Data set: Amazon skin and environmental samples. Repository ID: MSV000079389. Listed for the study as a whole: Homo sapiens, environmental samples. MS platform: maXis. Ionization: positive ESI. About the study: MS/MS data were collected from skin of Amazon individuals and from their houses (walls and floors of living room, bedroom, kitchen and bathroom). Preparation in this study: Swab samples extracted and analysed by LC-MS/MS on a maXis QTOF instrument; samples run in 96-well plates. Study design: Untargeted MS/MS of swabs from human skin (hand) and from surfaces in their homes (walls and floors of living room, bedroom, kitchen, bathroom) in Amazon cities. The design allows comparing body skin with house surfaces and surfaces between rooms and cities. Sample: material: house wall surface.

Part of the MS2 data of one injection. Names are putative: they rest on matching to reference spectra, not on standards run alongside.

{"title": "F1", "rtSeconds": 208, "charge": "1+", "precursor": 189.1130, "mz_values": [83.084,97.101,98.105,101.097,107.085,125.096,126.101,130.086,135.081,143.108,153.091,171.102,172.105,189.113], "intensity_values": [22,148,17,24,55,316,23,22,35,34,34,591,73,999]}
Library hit: Azelaic acid; C9H16O4; [M+H]+; O=C(O)CCCCCCCC(=O)O. In shorthand, FA 9:1;O2. (Lipids and lipid-like molecules > Fatty Acyls).
Annotated peaks: 97.101 C7H13+ | 107.085 C8H11+ | 125.096 C8H13O+ | 135.081 C9H11O+ | 143.108 C8H15O2+ | 153.091 C9H13O2+ | 171.102 C9H15O3+ | 189.113 C9H17O4+ precursor

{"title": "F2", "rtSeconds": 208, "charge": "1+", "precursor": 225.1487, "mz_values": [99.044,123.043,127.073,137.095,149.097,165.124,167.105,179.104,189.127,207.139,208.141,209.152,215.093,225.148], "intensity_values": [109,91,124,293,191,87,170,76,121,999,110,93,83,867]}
Ion formula C13H21O3+; adduct and structure open. Estimated probability 0.99.
Annotated peaks: 99.044 C5H7O2+ | 123.043 C7H7O2+ | 137.095 C9H13O+ | 189.127 C13H17O+ | 207.139 C13H19O2+ | 225.148 C13H21O3+ precursor

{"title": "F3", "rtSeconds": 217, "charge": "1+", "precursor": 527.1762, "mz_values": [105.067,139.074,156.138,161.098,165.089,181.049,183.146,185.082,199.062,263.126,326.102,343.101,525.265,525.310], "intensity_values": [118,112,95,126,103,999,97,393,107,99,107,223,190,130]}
Ion formula C24H31O13+; adduct and structure open. Estimated probability 0.92.
Structure candidates for C24H30O13 [M+H]+, most likely first: COc1cc(C(=O)OCC2OC(Oc3cc(OC)c(OC)c(OC)c3)C(O)C(O)C2O)cc(OC)c1O (15%) | not listed (85%)
Annotated peaks: 181.049 C9H9O4+ | 185.082 C9H13O4+ | 263.126 C15H19O4+ | 343.101 C15H19O9+

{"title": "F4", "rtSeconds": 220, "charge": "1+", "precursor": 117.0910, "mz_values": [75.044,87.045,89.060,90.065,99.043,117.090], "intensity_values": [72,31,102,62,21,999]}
Likely formula C6H12O2 ([M+H]+, ion C6H13O2+). Estimated probability 0.98.
Structure candidates for C6H12O2 [M+H]+, most likely first: Butyl acetate, CCCCOC(C)=O (30%) | Methyl pentanoate, CCCCC(=O)OC (29%) | 1-propan-2-yloxyprop-1-en-1-ol, CC=C(O)OC(C)C (5%) | not listed (36%)
Annotated peaks: 75.044 C3H7O2+ | 87.045 C4H7O2+ | 89.060 C4H9O2+ | 117.090 C6H13O2+ precursor

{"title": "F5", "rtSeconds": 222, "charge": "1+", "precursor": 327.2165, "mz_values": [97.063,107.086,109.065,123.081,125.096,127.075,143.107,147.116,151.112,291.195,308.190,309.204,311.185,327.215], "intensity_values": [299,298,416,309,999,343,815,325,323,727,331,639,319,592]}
Ion formula probably C18H31O5+. Estimated probability 0.81.
Annotated peaks: 107.086 C8H11+ | 109.065 C7H9O+ | 123.081 C8H11O+ | 125.096 C8H13O+ | 127.075 C7H11O2+ | 143.107 C8H15O2+ | 147.116 C11H15+ | 151.112 C10H15O+ | 291.195 C18H27O3+ | 309.204 C18H29O4+ | 311.185 C17H27O5+ | 327.215 C18H31O5+ precursor

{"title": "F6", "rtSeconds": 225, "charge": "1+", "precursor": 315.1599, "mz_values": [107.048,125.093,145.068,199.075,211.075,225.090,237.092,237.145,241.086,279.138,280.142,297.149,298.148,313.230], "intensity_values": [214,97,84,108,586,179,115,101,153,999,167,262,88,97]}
Ion formula C19H23O4+; adduct and structure open. Estimated probability 0.99.
Annotated peaks: 107.048 C7H7O+ | 199.075 C13H11O2+ | 211.075 C14H11O2+ | 225.090 C15H13O2+ | 237.092 C16H13O2+ | 241.086 C15H13O3+ | 279.138 C19H19O2+ | 297.149 C19H21O3+

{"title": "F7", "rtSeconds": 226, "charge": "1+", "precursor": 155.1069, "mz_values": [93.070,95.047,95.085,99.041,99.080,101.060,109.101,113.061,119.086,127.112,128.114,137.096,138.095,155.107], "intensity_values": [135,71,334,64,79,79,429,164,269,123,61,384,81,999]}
Ion formula C9H15O2+; adduct and structure open. Estimated probability 1.00.
Annotated peaks: 93.070 C7H9+ | 95.085 C7H11+ | 99.080 C6H11O+ | 101.060 C5H9O2+ | 109.101 C8H13+ | 119.086 C9H11+ | 127.112 C8H15O+ | 137.096 C9H13O+ | 155.107 C9H15O2+ precursor

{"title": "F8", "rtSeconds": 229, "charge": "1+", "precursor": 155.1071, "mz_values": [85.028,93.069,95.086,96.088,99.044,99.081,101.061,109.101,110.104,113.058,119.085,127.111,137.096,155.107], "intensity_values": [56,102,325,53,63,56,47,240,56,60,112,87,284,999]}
Ion formula C9H15O2+; adduct and structure open. Estimated probability 1.00.
Annotated peaks: 85.028 C4H5O2+ | 93.069 C7H9+ | 95.086 C7H11+ | 99.044 C5H7O2+ | 99.081 C6H11O+ | 101.061 C5H9O2+ | 109.101 C8H13+ | 119.085 C9H11+ | 137.096 C9H13O+ | 155.107 C9H15O2+ precursor

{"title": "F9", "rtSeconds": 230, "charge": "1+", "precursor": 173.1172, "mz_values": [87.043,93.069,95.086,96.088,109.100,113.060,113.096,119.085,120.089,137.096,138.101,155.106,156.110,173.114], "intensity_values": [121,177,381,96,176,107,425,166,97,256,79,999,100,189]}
Ion formula C9H17O3+; adduct and structure open. Estimated probability 1.00.
Annotated peaks: 87.043 C4H7O2+ | 93.069 C7H9+ | 95.086 C7H11+ | 109.100 C8H13+ | 113.060 C6H9O2+ | 113.096 C7H13O+ | 119.085 C9H11+ | 137.096 C9H13O+ | 155.106 C9H15O2+

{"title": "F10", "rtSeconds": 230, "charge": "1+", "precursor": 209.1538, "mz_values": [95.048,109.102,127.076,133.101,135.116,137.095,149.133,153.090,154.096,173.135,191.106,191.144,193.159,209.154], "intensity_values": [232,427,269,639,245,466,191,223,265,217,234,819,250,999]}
Ion formula C13H21O2+; adduct and structure open. Estimated probability 1.00.
Annotated peaks: 95.048 C6H7O+ | 109.102 C8H13+ | 127.076 C7H11O2+ | 133.101 C10H13+ | 135.116 C10H15+ | 137.095 C9H13O+ | 149.133 C11H17+ | 153.090 C9H13O2+ | 191.144 C13H19O+ | 209.154 C13H21O2+ precursor

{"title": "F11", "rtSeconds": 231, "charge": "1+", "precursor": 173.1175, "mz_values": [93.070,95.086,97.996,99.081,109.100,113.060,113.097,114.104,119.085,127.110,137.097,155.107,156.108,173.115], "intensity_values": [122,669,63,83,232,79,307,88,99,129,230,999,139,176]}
Ion formula C9H17O3+; adduct and structure open. Estimated probability 1.00.
Annotated peaks: 93.070 C7H9+ | 95.086 C7H11+ | 99.081 C6H11O+ | 109.100 C8H13+ | 113.060 C6H9O2+ | 113.097 C7H13O+ | 119.085 C9H11+ | 137.097 C9H13O+ | 155.107 C9H15O2+ | 173.115 C9H17O3+ precursor

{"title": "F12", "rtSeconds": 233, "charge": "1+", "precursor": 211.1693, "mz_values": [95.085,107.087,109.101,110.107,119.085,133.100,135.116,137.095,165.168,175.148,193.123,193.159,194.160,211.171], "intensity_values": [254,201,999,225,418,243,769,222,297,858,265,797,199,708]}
Ion formula C13H23O2+; adduct and structure open. Estimated probability 1.00.
Annotated peaks: 95.085 C7H11+ | 107.087 C8H11+ | 109.101 C8H13+ | 133.100 C10H13+ | 135.116 C10H15+ | 137.095 C9H13O+ | 175.148 C13H19+ | 193.159 C13H21O+ | 211.171 C13H23O2+ precursor

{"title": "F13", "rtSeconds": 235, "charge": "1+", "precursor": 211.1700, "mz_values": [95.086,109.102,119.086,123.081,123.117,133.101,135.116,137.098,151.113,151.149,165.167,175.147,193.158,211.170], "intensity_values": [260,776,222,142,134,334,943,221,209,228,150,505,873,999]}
Ion formula C13H23O2+; adduct and structure open. Estimated probability 1.00.
Annotated peaks: 95.086 C7H11+ | 109.102 C8H13+ | 123.081 C8H11O+ | 123.117 C9H15+ | 133.101 C10H13+ | 135.116 C10H15+ | 151.113 C10H15O+ | 151.149 C11H19+ | 175.147 C13H19+ | 193.158 C13H21O+ | 211.170 C13H23O2+ precursor

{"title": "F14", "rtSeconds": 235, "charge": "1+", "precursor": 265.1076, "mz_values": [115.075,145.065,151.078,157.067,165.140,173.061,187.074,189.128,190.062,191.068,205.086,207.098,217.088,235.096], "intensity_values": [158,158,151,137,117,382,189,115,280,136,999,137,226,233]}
Ion formula C14H17O5+; adduct and structure open. Estimated probability 0.93.
Annotated peaks: 115.075 C6H11O2+ | 145.065 C10H9O+ | 173.061 C11H9O2+ | 187.074 C12H11O2+ | 190.062 C11H10O3+• | 205.086 C12H13O3+ | 235.096 C13H15O4+

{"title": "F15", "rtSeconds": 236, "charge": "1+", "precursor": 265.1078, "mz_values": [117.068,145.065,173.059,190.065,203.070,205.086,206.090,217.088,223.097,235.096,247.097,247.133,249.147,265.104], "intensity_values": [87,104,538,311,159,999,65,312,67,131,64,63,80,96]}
Ion formula C14H17O5+; adduct and structure open. Estimated probability 1.00.
Structure candidates for C14H16O5 [M+H]+, most likely first: COC(=O)C=CC=Cc1cc(OC)c(O)c(OC)c1 (13%) | not listed (87%)
Annotated peaks: 145.065 C10H9O+ | 173.059 C11H9O2+ | 203.070 C12H11O3+ | 205.086 C12H13O3+ | 223.097 C12H15O4+ | 235.096 C13H15O4+ | 247.097 C14H15O4+

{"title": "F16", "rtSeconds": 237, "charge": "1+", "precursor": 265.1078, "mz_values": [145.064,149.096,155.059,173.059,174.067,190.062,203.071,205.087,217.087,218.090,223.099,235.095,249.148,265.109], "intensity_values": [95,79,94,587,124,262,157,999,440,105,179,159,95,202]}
Ion formula C14H17O5+; adduct and structure open. Estimated probability 1.00.
Annotated peaks: 145.064 C10H9O+ | 149.096 C10H13O+ | 173.059 C11H9O2+ | 174.067 C11H10O2+• | 190.062 C11H10O3+• | 203.071 C12H11O3+ | 205.087 C12H13O3+ | 217.087 C13H13O3+ | 235.095 C13H15O4+ | 265.109 C14H17O5+ precursor

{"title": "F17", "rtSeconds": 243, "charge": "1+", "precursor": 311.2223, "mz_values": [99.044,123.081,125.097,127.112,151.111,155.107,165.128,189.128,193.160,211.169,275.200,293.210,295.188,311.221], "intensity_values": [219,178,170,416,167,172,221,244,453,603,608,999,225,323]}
Ion formula C18H31O4+; adduct and structure open. Estimated probability 0.99.
Annotated peaks: 99.044 C5H7O2+ | 123.081 C8H11O+ | 125.097 C8H13O+ | 127.112 C8H15O+ | 151.111 C10H15O+ | 155.107 C9H15O2+ | 165.128 C11H17O+ | 193.160 C13H21O+ | 211.169 C13H23O2+ | 275.200 C18H27O2+ | 293.210 C18H29O3+ | 311.221 C18H31O4+ precursor

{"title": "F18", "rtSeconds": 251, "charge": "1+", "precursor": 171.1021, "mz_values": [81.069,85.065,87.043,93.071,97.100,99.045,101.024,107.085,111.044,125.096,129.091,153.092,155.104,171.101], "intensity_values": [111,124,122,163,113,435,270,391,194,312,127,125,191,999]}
Ion formula C9H15O3+; adduct and structure open. Estimated probability 1.00.
Annotated peaks: 85.065 C5H9O+ | 97.100 C7H13+ | 99.045 C5H7O2+ | 101.024 C4H5O3+ | 107.085 C8H11+ | 111.044 C6H7O2+ | 125.096 C8H13O+ | 129.091 C7H13O2+ | 153.092 C9H13O2+ | 171.101 C9H15O3+ precursor

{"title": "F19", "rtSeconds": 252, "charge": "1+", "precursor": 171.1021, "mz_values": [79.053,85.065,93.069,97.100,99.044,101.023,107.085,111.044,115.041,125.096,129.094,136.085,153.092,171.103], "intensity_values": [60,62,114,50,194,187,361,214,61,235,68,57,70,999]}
Ion formula C9H15O3+; adduct and structure open. Estimated probability 1.00.
Annotated peaks: 79.053 C6H7+ | 85.065 C5H9O+ | 93.069 C7H9+ | 97.100 C7H13+ | 99.044 C5H7O2+ | 101.023 C4H5O3+ | 107.085 C8H11+ | 111.044 C6H7O2+ | 125.096 C8H13O+ | 153.092 C9H13O2+ | 171.103 C9H15O3+ precursor

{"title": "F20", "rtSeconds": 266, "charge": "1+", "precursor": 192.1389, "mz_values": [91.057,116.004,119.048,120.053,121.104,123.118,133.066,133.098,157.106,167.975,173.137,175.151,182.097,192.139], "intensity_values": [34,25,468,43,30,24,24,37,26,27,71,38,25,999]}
Ion formula C12H18NO+; adduct and structure open. Class: Benzene and substituted derivatives. Estimated probability 1.00.
Annotated peaks: 119.048 C8H7O+ | 192.139 C12H18NO+ precursor

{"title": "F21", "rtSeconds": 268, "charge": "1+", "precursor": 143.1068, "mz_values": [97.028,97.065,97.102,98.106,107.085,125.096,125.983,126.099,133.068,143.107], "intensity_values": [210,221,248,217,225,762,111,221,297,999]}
Likely formula C8H14O2 ([M+H]+, ion C8H15O2+). Class: Lactones. Estimated probability 0.91.
Structure candidates for C8H14O2 [M+H]+, most likely first: CCCC1CCCC(=O)O1 (38%) | gamma-Octanolactone, CCCCC1CCC(=O)O1 (12%) | not listed (50%)
Annotated peaks: 97.065 C6H9O+ | 97.102 C7H13+ | 107.085 C8H11+ | 125.096 C8H13O+ | 143.107 C8H15O2+ precursor

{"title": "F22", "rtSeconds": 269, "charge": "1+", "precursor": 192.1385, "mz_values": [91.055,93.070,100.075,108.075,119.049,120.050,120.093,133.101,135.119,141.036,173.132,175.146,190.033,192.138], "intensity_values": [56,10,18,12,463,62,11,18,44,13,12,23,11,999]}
Ion formula C12H18NO+; adduct and structure open. Estimated probability 1.00.
Annotated peaks: 91.055 C7H7+ | 119.049 C8H7O+ | 192.138 C12H18NO+ precursor

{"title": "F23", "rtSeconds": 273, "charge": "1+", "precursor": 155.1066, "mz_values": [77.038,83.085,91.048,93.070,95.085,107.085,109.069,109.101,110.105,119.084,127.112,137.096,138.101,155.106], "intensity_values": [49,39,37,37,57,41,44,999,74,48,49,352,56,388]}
Likely formula C9H14O2 ([M+H]+, ion C9H15O2+). Estimated probability 0.95.
Structure candidates for C9H14O2 [M+H]+, most likely first: 2-nonen-4-olide, CCCCCC1C=CC(=O)O1 (43%) | 2-butan-2-yl-2,3-dihydropyran-6-one, CCC(C)C1CC=CC(=O)O1 (5%) | 2-butyl-3-methyl-2H-furan-5-one, CCCCC1OC(=O)C=C1C (3%) | not listed (49%)
Annotated peaks: 77.038 C6H5+ | 95.085 C7H11+ | 107.085 C8H11+ | 109.101 C8H13+ | 127.112 C8H15O+ | 137.096 C9H13O+ | 155.106 C9H15O2+ precursor

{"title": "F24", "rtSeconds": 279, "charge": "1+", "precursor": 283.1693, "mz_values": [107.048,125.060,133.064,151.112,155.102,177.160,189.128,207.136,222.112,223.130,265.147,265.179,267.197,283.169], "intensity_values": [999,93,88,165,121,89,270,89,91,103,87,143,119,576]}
Ion formula C19H23O2+; adduct and structure open. Estimated probability 0.92.
Annotated peaks: 107.048 C7H7O+ | 125.060 C7H9O2+ | 133.064 C9H9O+ | 151.112 C10H15O+ | 189.128 C13H17O+ | 283.169 C19H23O2+ precursor

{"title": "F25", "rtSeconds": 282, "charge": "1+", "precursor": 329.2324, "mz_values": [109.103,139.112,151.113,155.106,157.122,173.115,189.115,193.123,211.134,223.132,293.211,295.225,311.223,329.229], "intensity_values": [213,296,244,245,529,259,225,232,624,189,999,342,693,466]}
Ion formula C18H33O5+; adduct and structure open. Estimated probability 1.00.
Annotated peaks: 139.112 C9H15O+ | 151.113 C10H15O+ | 155.106 C9H15O2+ | 157.122 C9H17O2+ | 211.134 C12H19O3+ | 293.211 C18H29O3+ | 311.223 C18H31O4+ | 329.229 C18H33O5+ precursor

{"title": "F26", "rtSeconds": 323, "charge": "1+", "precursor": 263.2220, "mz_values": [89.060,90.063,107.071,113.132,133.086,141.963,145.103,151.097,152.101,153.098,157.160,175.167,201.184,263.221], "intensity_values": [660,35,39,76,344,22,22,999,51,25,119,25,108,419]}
Likely formula C14H30O4 ([M+H]+, ion C14H31O4+). Class: Organooxygen compounds. Estimated probability 0.98.
Structure candidates for C14H30O4 [M+H]+, most likely first: 2-[2-(2-octoxyethoxy)ethoxy]ethanol, CCCCCCCCOCCOCCOCCO (50%) | 2-[2-[2-(2-ethylhexoxy)ethoxy]ethoxy]ethanol, CCCCC(CC)COCCOCCOCCO (4%) | not listed (46%)
Annotated peaks: 113.132 C8H17+ | 151.097 C6H15O4+ | 201.184 C12H25O2+ | 263.221 C14H31O4+ precursor

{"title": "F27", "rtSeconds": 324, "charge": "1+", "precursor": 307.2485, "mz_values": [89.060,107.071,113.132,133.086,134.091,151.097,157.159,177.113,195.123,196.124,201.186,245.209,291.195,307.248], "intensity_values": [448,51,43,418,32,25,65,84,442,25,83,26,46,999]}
Ion formula C16H35O5+; adduct and structure open. Class: Organooxygen compounds. Estimated probability 1.00.
Annotated peaks: 89.060 C4H9O2+ | 107.071 C4H11O3+ | 113.132 C8H17+ | 133.086 C6H13O3+ | 151.097 C6H15O4+ | 157.159 C10H21O+ | 177.113 C8H17O4+ | 195.123 C8H19O5+ | 307.248 C16H35O5+ precursor

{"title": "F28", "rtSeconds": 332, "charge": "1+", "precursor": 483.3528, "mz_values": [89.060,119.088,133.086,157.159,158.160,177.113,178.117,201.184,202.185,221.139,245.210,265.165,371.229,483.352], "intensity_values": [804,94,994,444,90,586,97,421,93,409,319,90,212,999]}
Likely formula C24H50O9 ([M+H]+, ion C24H51O9+). Class: Organooxygen compounds. Estimated probability 0.95.
Structure candidates for C24H50O9 [M+H]+, most likely first: CCCCCCCCOCCOCCOCCOCCOCCOCCOCCOCCO (27%) | not listed (73%)
Annotated peaks: 89.060 C4H9O2+ | 133.086 C6H13O3+ | 157.159 C10H21O+ | 177.113 C8H17O4+ | 201.184 C12H25O2+ | 221.139 C10H21O5+ | 245.210 C14H29O3+ | 265.165 C12H25O6+ | 371.229 C16H35O9+ | 483.352 C24H51O9+ precursor

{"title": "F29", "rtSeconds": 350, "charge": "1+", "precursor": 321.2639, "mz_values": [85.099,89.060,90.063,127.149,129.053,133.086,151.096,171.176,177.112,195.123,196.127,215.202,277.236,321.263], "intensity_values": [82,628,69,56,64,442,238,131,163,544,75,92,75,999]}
Likely formula C17H36O5 ([M+H]+, ion C17H37O5+). Class: Organooxygen compounds. Estimated probability 0.94.
Structure candidates for C17H36O5 [M+H]+, most likely first: 2-[2-[2-(2-nonoxyethoxy)ethoxy]ethoxy]ethanol, CCCCCCCCCOCCOCCOCCOCCO (49%) | 2-[2-[2-[2-(7-methyloctoxy)ethoxy]ethoxy]ethoxy]ethanol, CC(C)CCCCCCOCCOCCOCCOCCO (4%) | 2-[2-[2-[2-(2-methyloctoxy)ethoxy]ethoxy]ethoxy]ethanol, CCCCCCC(C)COCCOCCOCCOCCO (4%) | 2-[2-[2-[2-(3-methyloctoxy)ethoxy]ethoxy]ethoxy]ethanol, CCCCCC(C)CCOCCOCCOCCOCCO (4%) | 2-[2-[2-[2-(6-methyloctoxy)ethoxy]ethoxy]ethoxy]ethanol, CCC(C)CCCCCOCCOCCOCCOCCO (3%) | not listed (36%)
Annotated peaks: 127.149 C9H19+ | 151.096 C6H15O4+ | 195.123 C8H19O5+ | 215.202 C13H27O2+ | 277.236 C15H33O4+ | 321.263 C17H37O5+ precursor

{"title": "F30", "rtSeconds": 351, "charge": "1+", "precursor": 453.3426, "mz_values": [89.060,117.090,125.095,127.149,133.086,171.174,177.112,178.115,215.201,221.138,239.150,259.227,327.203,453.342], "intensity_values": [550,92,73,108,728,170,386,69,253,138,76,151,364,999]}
Likely formula C23H48O8 ([M+H]+, ion C23H49O8+). Class: Organooxygen compounds. Estimated probability 0.97.
Structure candidates for C23H48O8 [M+H]+, most likely first: CCCCCCCCCOCCOCCOCCOCCOCCOCCOCCO (27%) | not listed (73%)
Annotated peaks: 89.060 C4H9O2+ | 127.149 C9H19+ | 133.086 C6H13O3+ | 171.174 C11H23O+ | 177.112 C8H17O4+ | 215.201 C13H27O2+ | 221.138 C10H21O5+ | 239.150 C10H23O6+ | 259.227 C15H31O3+ | 327.203 C14H31O8+ | 453.342 C23H49O8+ precursor
